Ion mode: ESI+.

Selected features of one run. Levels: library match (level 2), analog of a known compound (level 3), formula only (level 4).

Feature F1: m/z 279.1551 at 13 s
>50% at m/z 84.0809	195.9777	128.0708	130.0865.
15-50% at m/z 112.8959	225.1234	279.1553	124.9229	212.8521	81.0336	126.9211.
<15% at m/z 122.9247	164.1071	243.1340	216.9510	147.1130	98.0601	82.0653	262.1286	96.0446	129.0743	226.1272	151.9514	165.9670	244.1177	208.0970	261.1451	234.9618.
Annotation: Ion C11H23N2O6+, likely [M+H]+ of C11H22N2O6; structure open. (p = 0.95).
Structure candidates for C11H22N2O6 [M+H]+, most likely first: NC(CCCCNCC(=O)C(O)C(O)CO)C(=O)O 43%; NC(CCCCNCC1(O)OCC(O)C1O)C(=O)O 11%; not listed 46%
Peaks: 81.0336 = C5H5O+ loss of C6H18N2O5; 82.0653 = C5H8N+ loss of C6H15NO6; 84.0809 = C5H10N+ loss of C6H13NO6; 96.0446 = C5H6NO+ loss of C6H17NO5; 98.0601 = C5H8NO+ loss of C6H15NO5; 128.0708 = C6H10NO2+ loss of C5H13NO4; 130.0865 = C6H12NO2+ loss of C5H11NO4; 147.1130 = C6H15N2O2+ loss of C5H8O4; 164.1071 = C10H14NO+ loss of CH9NO5; 208.0970 = C11H14NO3+ loss of H9NO3; 225.1234 = C11H17N2O3+ loss of 3 H2O; 243.1340 = C11H19N2O4+ loss of 2 H2O; 244.1177 = C11H18NO5+ loss of H2O + NH3; 261.1451 = C11H21N2O5+ loss of H2O; 262.1286 = C11H20NO6+ loss of NH3; 279.1553 = precursor

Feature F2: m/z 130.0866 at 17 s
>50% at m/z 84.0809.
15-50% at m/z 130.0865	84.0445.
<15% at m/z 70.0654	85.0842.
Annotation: Ion C6H12NO2+, likely [M+H]+ of C6H11NO2; structure open. (p = 0.98).
Structure candidates for C6H11NO2 [M+H]+, most likely first: Pipecolic acid, O=C(O)C1CCCCN1 35%; not listed 65%
Peaks: 70.0654 = C4H8N+ loss of C2H4O2; 84.0445 = C4H6NO+ loss of C2H6O; 84.0809 = C5H10N+ loss of CH2O2; 130.0865 = precursor

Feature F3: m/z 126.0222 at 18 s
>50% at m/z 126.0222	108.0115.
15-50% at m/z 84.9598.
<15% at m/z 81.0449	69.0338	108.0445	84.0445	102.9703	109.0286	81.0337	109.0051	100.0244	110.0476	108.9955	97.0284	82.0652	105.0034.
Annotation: [M+H]+ of C2H7NO3S: Taurine, NCCS(=O)(=O)O. (p = 0.91).
Structure candidates for C2H7NO3S [M+H]+, most likely first: Taurine, NCCS(=O)(=O)O 91%; not listed 9%
Peaks: 108.0115 = C2H6NO2S+ loss of H2O; 108.9955 = C2H5O3S+ loss of NH3; 126.0222 = precursor

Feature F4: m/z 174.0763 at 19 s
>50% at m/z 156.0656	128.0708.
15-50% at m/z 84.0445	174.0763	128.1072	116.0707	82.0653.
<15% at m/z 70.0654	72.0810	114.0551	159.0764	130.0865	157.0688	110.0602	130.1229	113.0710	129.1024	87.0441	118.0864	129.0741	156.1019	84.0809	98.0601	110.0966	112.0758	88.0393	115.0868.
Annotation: Ion C7H12NO4+, likely [M+H]+ of C7H11NO4; structure open. (p = 0.91).
Peaks: 70.0654 = C4H8N+ loss of C3H4O4; 72.0810 = C4H10N+ loss of C3H2O4; 82.0653 = C5H8N+ loss of C2H4O4; 84.0445 = C4H6NO+ loss of C3H6O3; 84.0809 = C5H10N+ loss of C2H2O4; 87.0441 = C4H7O2+ loss of C3H5NO2; 98.0601 = C5H8NO+ loss of C2H4O3; 110.0602 = C6H8NO+ loss of CH2O2 + H2O; 114.0551 = C5H8NO2+ loss of C2H4O2; 116.0707 = C5H10NO2+ loss of C2H2O2; 118.0864 = C5H12NO2+ loss of C2O2; 128.0708 = C6H10NO2+ loss of CH2O2; 130.0865 = C6H12NO2+ loss of CO2; 156.0656 = C7H10NO3+ loss of H2O; 174.0763 = precursor

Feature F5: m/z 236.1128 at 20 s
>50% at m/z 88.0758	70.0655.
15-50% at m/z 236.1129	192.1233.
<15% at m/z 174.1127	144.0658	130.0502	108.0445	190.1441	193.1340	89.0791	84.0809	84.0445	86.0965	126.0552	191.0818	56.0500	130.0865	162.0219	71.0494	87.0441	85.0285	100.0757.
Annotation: Composition C9H18NO6+; not identified further. (p = 0.97).
Peaks: 56.0500 = C3H6N+ loss of C6H12O6; 70.0655 = C4H8N+ loss of C5H10O6; 84.0445 = C4H6NO+ loss of C5H12O5; 84.0809 = C5H10N+ loss of C4H8O6; 86.0965 = C5H12N+ loss of C4H6O6; 88.0758 = C4H10NO+ loss of C5H8O5; 108.0445 = C6H6NO+ loss of C3H12O5; 126.0552 = C6H8NO2+ loss of C3H10O4; 130.0502 = C5H8NO3+ loss of C4H10O3; 130.0865 = C6H12NO2+ loss of C3H6O4; 144.0658 = C6H10NO3+ loss of C3H8O3; 174.1127 = C8H16NO3+ loss of CH2O3; 192.1233 = C8H18NO4+ loss of CO2; 236.1129 = precursor

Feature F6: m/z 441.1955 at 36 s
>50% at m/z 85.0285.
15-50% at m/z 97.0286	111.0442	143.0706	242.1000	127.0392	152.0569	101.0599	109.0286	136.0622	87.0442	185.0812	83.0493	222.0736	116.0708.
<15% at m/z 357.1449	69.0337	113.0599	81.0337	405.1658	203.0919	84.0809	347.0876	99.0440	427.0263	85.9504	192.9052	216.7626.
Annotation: Composition C18H33O12+; not identified further. (p = 0.98).
Peaks: 69.0337 = C4H5O+; 81.0337 = C5H5O+; 83.0493 = C5H7O+; 85.0285 = C4H5O2+; 87.0442 = C4H7O2+; 97.0286 = C5H5O2+; 99.0440 = C5H7O2+; 101.0599 = C5H9O2+; 109.0286 = C6H5O2+; 111.0442 = C6H7O2+; 113.0599 = C6H9O2+; 127.0392 = C6H7O3+; 143.0706 = C7H11O3+; 185.0812 = C9H13O4+; 203.0919 = C9H15O5+

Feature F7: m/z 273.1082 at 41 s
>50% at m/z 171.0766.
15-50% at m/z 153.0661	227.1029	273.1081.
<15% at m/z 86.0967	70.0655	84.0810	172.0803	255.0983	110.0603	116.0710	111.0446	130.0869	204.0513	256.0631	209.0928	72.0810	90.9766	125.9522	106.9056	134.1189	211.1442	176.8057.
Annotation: Ion C11H17N2O6+, likely [M+H]+ of C11H16N2O6; structure open. (p = 0.96).
Peaks: 70.0655 = C4H8N+; 72.0810 = C4H10N+; 84.0810 = C5H10N+ loss of C6H7NO6; 86.0967 = C5H12N+ loss of C6H5NO6; 110.0603 = C6H8NO+ loss of C5H9NO5; 111.0446 = C6H7O2+ loss of C5H10N2O4; 116.0710 = C5H10NO2+ loss of C6H7NO4; 130.0869 = C6H12NO2+ loss of C5H5NO4; 153.0661 = C7H9N2O2+ loss of C4H8O4; 171.0766 = C7H11N2O3+ loss of C4H6O3; 204.0513 = C7H10NO6+ loss of C4H7N; 209.0928 = C10H13N2O3+ loss of CH2O2 + H2O; 227.1029 = C10H15N2O4+ loss of CH2O2; 255.0983 = C11H15N2O5+ loss of H2O; 273.1081 = precursor

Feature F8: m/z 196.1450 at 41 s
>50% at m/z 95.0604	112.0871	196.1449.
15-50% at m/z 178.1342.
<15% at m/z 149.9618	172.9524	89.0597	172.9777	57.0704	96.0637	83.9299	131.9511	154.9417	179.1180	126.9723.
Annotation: Ion C10H18N3O+, likely [M+H]+ of C10H17N3O; structure open. (p = 0.97).
Peaks: 57.0704 = C4H9+ loss of C6H9N3O; 95.0604 = C5H7N2+ loss of C5H11NO; 112.0871 = C5H10N3+ loss of C5H8O; 178.1342 = C10H16N3+ loss of H2O; 196.1449 = precursor

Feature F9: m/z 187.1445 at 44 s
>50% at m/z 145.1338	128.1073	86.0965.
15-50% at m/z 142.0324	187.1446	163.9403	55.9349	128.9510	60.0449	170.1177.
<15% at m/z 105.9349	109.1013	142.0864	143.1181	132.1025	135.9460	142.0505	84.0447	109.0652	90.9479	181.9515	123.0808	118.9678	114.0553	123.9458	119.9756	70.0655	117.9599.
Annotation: Composition C9H19N2O2+; not identified further. Possibly formed in the source. (p = 1.00).
Peaks: 60.0449 = C2H6NO+ loss of C7H13NO; 70.0655 = C4H8N+ loss of C5H11NO2; 84.0447 = C4H6NO+ loss of C5H13NO; 86.0965 = C5H12N+ loss of C4H7NO2; 109.0652 = C7H9O+ loss of C2H10N2O; 109.1013 = C8H13+ loss of CH6N2O2; 114.0553 = C5H8NO2+ loss of C4H11N; 123.0808 = C8H11O+ loss of CH8N2O; 128.1073 = C7H14NO+ loss of C2H5NO; 132.1025 = C6H14NO2+ loss of C3H5N; 142.0864 = C7H12NO2+ loss of C2H7N; 143.1181 = C7H15N2O+ loss of C2H4O; 145.1338 = C7H17N2O+ loss of C2H2O; 170.1177 = C9H16NO2+ loss of NH3; 187.1446 = precursor

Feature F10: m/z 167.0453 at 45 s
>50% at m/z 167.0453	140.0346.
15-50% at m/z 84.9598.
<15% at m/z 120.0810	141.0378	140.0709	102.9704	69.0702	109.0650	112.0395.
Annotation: Ion C7H7N2O3+, likely [M+H]+ of C7H6N2O3; structure open. (p = 0.98).
Structure candidates for C7H6N2O3 [M+H]+, most likely first: 6-carbamoylpyridine-2-carboxylic acid, NC(=O)c1cccc(C(=O)O)n1 12%; 2-carbamoylpyridine-4-carboxylic acid, NC(=O)c1cc(C(=O)O)ccn1 8%; not listed 80%
Peaks: 140.0346 = C6H6NO3+ loss of HCN; 167.0453 = precursor

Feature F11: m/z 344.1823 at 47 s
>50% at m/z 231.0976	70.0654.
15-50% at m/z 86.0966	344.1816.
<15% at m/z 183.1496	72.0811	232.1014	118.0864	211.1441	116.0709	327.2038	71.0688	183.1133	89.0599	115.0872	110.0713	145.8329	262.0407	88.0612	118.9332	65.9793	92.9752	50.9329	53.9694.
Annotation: Ion C15H26N3O6+, likely [M+H]+ of C15H25N3O6; structure open. (p = 0.95).
Structure candidates for C15H25N3O6 [M+H]+, most likely first: Ile-Asp-Pro, CCC(C)C(N)C(=O)NC(CC(=O)O)C(=O)N1CCCC1C(=O)O 49%; Leu-Asp-Pro, CC(C)CC(N)C(=O)NC(CC(=O)O)C(=O)N1CCCC1C(=O)O 11%; not listed 40%
Peaks: 70.0654 = C4H8N+; 72.0811 = C4H10N+; 86.0966 = C5H12N+; 89.0599 = C4H9O2+; 110.0713 = C5H8N3+; 115.0872 = C5H11N2O+; 116.0709 = C5H10NO2+; 118.0864 = C5H12NO2+; 183.1133 = C9H15N2O2+ loss of C6H11NO4; 183.1496 = C10H19N2O+ loss of C5H7NO5; 211.1441 = C11H19N2O2+ loss of C4H7NO4; 231.0976 = C9H15N2O5+ loss of C6H11NO; 344.1816 = precursor

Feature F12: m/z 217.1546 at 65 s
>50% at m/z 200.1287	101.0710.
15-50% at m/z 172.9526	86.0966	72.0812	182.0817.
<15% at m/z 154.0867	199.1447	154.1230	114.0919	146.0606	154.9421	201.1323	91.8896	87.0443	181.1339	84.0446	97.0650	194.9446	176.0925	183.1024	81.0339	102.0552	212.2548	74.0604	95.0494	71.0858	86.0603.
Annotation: Ion C10H21N2O3+, likely [M+H]+ of C10H20N2O3; structure open. Likely class: Carboxylic acids and derivatives. (p = 0.93).
Structure candidates for C10H20N2O3 [M+H]+, most likely first: CCCCCC(=O)NC(CCN)C(=O)O (in silico) 21%; not listed 79%
Peaks: 71.0858 = C5H11+ loss of C5H10N2O3; 72.0812 = C4H10N+ loss of C6H11NO3; 74.0604 = C3H8NO+ loss of C7H13NO2; 81.0339 = C5H5O+ loss of C5H16N2O2; 84.0446 = C4H6NO+ loss of C6H15NO2; 86.0603 = C4H8NO+ loss of C6H13NO2; 86.0966 = C5H12N+ loss of C5H9NO3; 87.0443 = C4H7O2+ loss of C6H14N2O; 95.0494 = C6H7O+ loss of C4H14N2O2; 97.0650 = C6H9O+ loss of C4H12N2O2; 101.0710 = C4H9N2O+ loss of C6H12O2; 102.0552 = C4H8NO2+ loss of C6H13NO; 114.0919 = C6H12NO+ loss of C4H9NO2; 154.0867 = C8H12NO2+ loss of C2H9NO; 154.1230 = C9H16NO+ loss of CH5NO2; 181.1339 = C10H17N2O+ loss of 2 H2O; 199.1447 = C10H19N2O2+ loss of H2O; 200.1287 = C10H18NO3+ loss of NH3

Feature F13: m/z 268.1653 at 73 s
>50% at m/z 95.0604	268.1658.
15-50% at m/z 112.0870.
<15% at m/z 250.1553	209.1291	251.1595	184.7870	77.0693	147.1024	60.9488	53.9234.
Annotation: Ion C13H22N3O3+, likely [M+H]+ of C13H21N3O3; structure open. (p = 0.97).
Structure candidates for C13H21N3O3 [M+H]+, most likely first: O=C(O)CCCCCCC(=O)NCCc1cnc[nH]1 (in silico) 18%; not listed 82%
Peaks: 95.0604 = C5H7N2+ loss of C8H15NO3; 112.0870 = C5H10N3+ loss of C8H12O3; 147.1024 = C7H15O3+ loss of C6H7N3; 209.1291 = C11H17N2O2+ loss of C2H5NO; 250.1553 = C13H20N3O2+ loss of H2O; 268.1658 = precursor

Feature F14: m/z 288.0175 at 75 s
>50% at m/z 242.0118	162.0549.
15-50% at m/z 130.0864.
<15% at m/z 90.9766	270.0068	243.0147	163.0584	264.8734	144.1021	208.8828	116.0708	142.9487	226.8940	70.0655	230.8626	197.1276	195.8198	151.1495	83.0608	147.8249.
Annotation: Ion C10H10NO7S+, likely [M+H]+ of C10H9NO7S; structure open. (p = 0.94).
Structure candidates for C10H9NO7S [M+H]+, most likely first: O=C(O)CC1C(=O)Nc2ccc(OS(=O)(=O)O)cc21 (in silico) 11%; not listed 89%
Peaks: 162.0549 = C9H8NO2+ loss of CH2O5S; 242.0118 = C9H8NO5S+ loss of CH2O2; 270.0068 = C10H8NO6S+ loss of H2O

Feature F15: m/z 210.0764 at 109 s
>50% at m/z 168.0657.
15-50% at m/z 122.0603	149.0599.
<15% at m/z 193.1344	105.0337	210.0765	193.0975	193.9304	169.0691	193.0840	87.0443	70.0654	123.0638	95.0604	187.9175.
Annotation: Ion C10H12NO4+, likely [M+H]+ of C10H11NO4; structure open. (p = 0.95).
Peaks: 70.0654 = C4H8N+ loss of C6H4O4; 87.0443 = C4H7O2+ loss of C6H5NO2; 105.0337 = C7H5O+ loss of C3H7NO3; 122.0603 = C7H8NO+ loss of C3H4O3; 149.0599 = C9H9O2+ loss of CH3NO2; 168.0657 = C8H10NO3+ loss of C2H2O; 210.0765 = precursor

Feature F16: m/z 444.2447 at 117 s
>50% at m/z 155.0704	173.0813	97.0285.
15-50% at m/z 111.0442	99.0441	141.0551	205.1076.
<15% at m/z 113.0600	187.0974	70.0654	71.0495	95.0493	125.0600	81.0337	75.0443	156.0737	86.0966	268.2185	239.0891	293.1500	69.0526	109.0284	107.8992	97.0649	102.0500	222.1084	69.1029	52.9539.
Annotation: Ion C18H38NO11+, likely [M+NH4]+ of C18H34O11; structure open. (p = 0.94).
Structure candidates for C18H34O11 [M+NH4]+, most likely first: COCC1OC(OC2C(COC)OC(O)C(OC)C2OC)C(OC)C(OC)C1O 27%; COCC1OC(OC2C(CO)OC(O)C(OC)C2OC)C(OC)C(OC)C1OC 6%; not listed 67%
Peaks: 71.0495 = C4H7O+; 75.0443 = C3H7O2+; 81.0337 = C5H5O+; 95.0493 = C6H7O+; 97.0285 = C5H5O2+; 97.0649 = C6H9O+; 99.0441 = C5H7O2+; 109.0284 = C6H5O2+; 111.0442 = C6H7O2+; 113.0600 = C6H9O2+; 125.0600 = C7H9O2+; 141.0551 = C7H9O3+; 155.0704 = C8H11O3+; 173.0813 = C8H13O4+; 187.0974 = C9H15O4+; 205.1076 = C9H17O5+

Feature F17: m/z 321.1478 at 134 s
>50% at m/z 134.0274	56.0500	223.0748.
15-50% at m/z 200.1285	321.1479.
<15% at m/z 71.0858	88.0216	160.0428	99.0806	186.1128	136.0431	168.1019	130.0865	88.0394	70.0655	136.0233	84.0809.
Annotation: Level 3: C13H24N2O5S | [M+H]+ | CCCCCC(=O)NC(CCSCC(N)C(=O)O)C(=O)O or isomer.
Peaks: 88.0216 = C3H6NS+; 88.0394 = C3H6NO2+; 99.0806 = C6H11O+; 134.0274 = C4H8NO2S+ loss of C9H17NO3; 136.0431 = C4H10NO2S+ loss of C9H15NO3; 160.0428 = C6H10NO2S+ loss of C7H15NO3; 168.1019 = C9H14NO2+ loss of C4H11NO3S; 186.1128 = C9H16NO3+ loss of C4H9NO2S; 200.1285 = C10H18NO3+ loss of C3H7NO2S; 223.0748 = C7H15N2O4S+ loss of C6H10O; 321.1479 = precursor

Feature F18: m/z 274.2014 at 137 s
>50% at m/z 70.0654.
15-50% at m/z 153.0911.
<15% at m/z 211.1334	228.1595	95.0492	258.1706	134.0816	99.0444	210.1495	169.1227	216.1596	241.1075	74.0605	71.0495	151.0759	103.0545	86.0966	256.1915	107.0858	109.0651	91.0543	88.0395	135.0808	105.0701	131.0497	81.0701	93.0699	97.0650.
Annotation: Ion formula probably C14H28NO4+. (p = 0.63).
Peaks: 70.0654 = C4H8N+; 71.0495 = C4H7O+; 74.0605 = C3H8NO+; 81.0701 = C6H9+ loss of C8H19NO4; 86.0966 = C5H12N+ loss of C9H16O4; 88.0395 = C3H6NO2+ loss of C11H22O2; 91.0543 = C7H7+ loss of C7H21NO4; 93.0699 = C7H9+ loss of C7H19NO4; 95.0492 = C6H7O+ loss of C8H21NO3; 97.0650 = C6H9O+ loss of C8H19NO3; 99.0444 = C5H7O2+ loss of C9H21NO2; 103.0545 = C8H7+ loss of C6H21NO4; 105.0701 = C8H9+ loss of C6H19NO4; 107.0858 = C8H11+ loss of C6H17NO4; 109.0651 = C7H9O+ loss of C7H19NO3; 131.0497 = C9H7O+ loss of C5H21NO3; 134.0816 = C5H12NO3+ loss of C9H16O; 135.0808 = C9H11O+ loss of C5H17NO3; 169.1227 = C10H17O2+ loss of C4H11NO2; 210.1495 = C12H20NO2+ loss of C2H8O2; 211.1334 = C12H19O3+ loss of C2H9NO; 216.1596 = C11H22NO3+ loss of C3H6O; 228.1595 = C12H22NO3+ loss of C2H6O; 256.1915 = C14H26NO3+ loss of H2O; 258.1706 = C13H24NO4+ loss of CH4

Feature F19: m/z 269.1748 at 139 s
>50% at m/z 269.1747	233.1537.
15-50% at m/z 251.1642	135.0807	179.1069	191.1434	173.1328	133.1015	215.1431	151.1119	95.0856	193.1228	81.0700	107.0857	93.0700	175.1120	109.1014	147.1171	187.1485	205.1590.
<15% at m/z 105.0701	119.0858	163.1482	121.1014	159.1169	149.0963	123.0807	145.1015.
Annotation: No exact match. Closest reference: Dihydroartemisinin, CC1CCC2C(C)C(O)OC3OC4(C)CCC1C32OO4 ([M+H-H2O]+ 267.1591), shifted by +2.0157 (+H2). Ion formula C15H25O4+. Treat the relationship as a lead only.
Peaks: 81.0700 = C6H9+ loss of C9H16O4; 93.0700 = C7H9+ loss of C8H16O4; 95.0856 = C7H11+ loss of C8H14O4; 105.0701 = C8H9+ loss of C7H16O4; 107.0857 = C8H11+ loss of C7H14O4; 109.1014 = C8H13+ loss of C7H12O4; 119.0858 = C9H11+ loss of C6H14O4; 121.1014 = C9H13+ loss of C6H12O4; 123.0807 = C8H11O+ loss of C7H14O3; 133.1015 = C10H13+ loss of C5H12O4; 135.0807 = C9H11O+ loss of C6H14O3; 145.1015 = C11H13+ loss of C4H12O4; 147.1171 = C11H15+ loss of C4H10O4; 149.0963 = C10H13O+ loss of C5H12O3; 151.1119 = C10H15O+ loss of C5H10O3; 159.1169 = C12H15+ loss of C3H10O4; 163.1482 = C12H19+ loss of C3H6O4; 173.1328 = C13H17+ loss of C2H8O4; 175.1120 = C12H15O+ loss of C3H10O3; 187.1485 = C14H19+ loss of CH6O4; 191.1434 = C13H19O+ loss of C2H6O3; 193.1228 = C12H17O2+ loss of C3H8O2; 205.1590 = C14H21O+ loss of CH2O2 + H2O; 215.1431 = C15H19O+ loss of 3 H2O; 233.1537 = C15H21O2+ loss of 2 H2O; 251.1642 = C15H23O3+ loss of H2O; 269.1747 = precursor

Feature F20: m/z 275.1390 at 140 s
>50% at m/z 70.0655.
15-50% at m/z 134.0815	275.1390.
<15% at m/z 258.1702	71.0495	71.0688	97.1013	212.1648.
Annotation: Ion C15H19N2O3+, likely [M+H]+ of C15H18N2O3; structure open. (p = 0.94).
Structure candidates for C15H18N2O3 [M+H]+, most likely first: O=C(O)C1Cc2ccccc2CN1C(=O)C1CCCN1 32%; O=C(NC1(C(=O)O)Cc2ccccc2C1)C1CCCN1 (in silico) 5%; O=C(O)C1c2ccccc2CCN1C(=O)C1CCCN1 4%; not listed 59%
Peaks: 70.0655 = C4H8N+; 71.0495 = C4H7O+; 134.0815 = C5H12NO3+ loss of C10H7N; 275.1390 = precursor

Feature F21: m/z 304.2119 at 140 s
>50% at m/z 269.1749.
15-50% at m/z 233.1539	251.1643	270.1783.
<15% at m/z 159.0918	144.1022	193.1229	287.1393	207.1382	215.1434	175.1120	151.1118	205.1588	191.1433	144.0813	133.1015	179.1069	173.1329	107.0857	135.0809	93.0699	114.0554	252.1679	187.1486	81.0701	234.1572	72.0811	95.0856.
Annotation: Ion C15H30NO5+, likely [M+NH4]+ of C15H26O5; structure open. (p = 0.98).
Peaks: 81.0701 = C6H9+; 93.0699 = C7H9+; 95.0856 = C7H11+; 107.0857 = C8H11+ loss of C7H19NO5; 133.1015 = C10H13+ loss of C5H17NO5; 135.0809 = C9H11O+ loss of C6H19NO4; 151.1118 = C10H15O+ loss of C5H15NO4; 173.1329 = C13H17+ loss of C2H13NO5; 175.1120 = C12H15O+ loss of C3H15NO4; 187.1486 = C14H19+ loss of CH11NO5; 191.1433 = C13H19O+ loss of C2H11NO4; 193.1229 = C12H17O2+ loss of C3H13NO3; 205.1588 = C14H21O+ loss of CH9NO4; 207.1382 = C13H19O2+ loss of C2H11NO3; 215.1434 = C15H19O+ loss of H11NO4; 233.1539 = C15H21O2+ loss of H9NO3; 251.1643 = C15H23O3+ loss of 2 H2O + NH3; 269.1749 = C15H25O4+ loss of H2O + NH3

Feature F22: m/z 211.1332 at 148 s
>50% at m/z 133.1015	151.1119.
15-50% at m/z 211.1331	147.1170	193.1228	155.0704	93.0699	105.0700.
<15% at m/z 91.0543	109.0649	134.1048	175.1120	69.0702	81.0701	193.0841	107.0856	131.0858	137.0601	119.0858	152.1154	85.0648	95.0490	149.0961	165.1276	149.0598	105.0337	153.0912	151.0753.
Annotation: Jasmonic acid, C12H18O3, [M+H]+, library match (level 2). SMILES CCC=CCC1C(=O)CCC1CC(=O)O.
Peaks: 69.0702 = C5H9+ from *CC=CCC; 81.0701 = C6H9+ loss of C6H10O3; 85.0648 = C5H9O+ loss of C7H10O2; 91.0543 = C7H7+ loss of C5H12O3; 93.0699 = C7H9+ loss of C5H10O3; 95.0490 = C6H7O+ loss of C6H12O2; 105.0700 = C8H9+ loss of C4H10O3; 107.0856 = C8H11+ loss of C4H8O3; 109.0649 = C7H9O+ loss of C5H10O2; 119.0858 = C9H11+ loss of C3H8O3; 131.0858 = C10H11+ loss of C2H8O3; 133.1015 = C10H13+ loss of C2H6O3; 137.0601 = C8H9O2+ loss of C4H10O; 147.1170 = C11H15+ loss of CH2O2 + H2O; 149.0961 = C10H13O+ loss of C2H6O2; 151.0753 = C9H11O2+ loss of C3H8O; 151.1119 = C10H15O+ from *C1CCC(=O)C1CC=CCC; 155.0704 = C8H11O3+ from *CC1C(=O)CCC1CC(=O)O; 165.1276 = C11H17O+ loss of CH2O2; 175.1120 = C12H15O+ loss of 2 H2O; 193.1228 = C12H17O2+ loss of H2O; 211.1331 = precursor
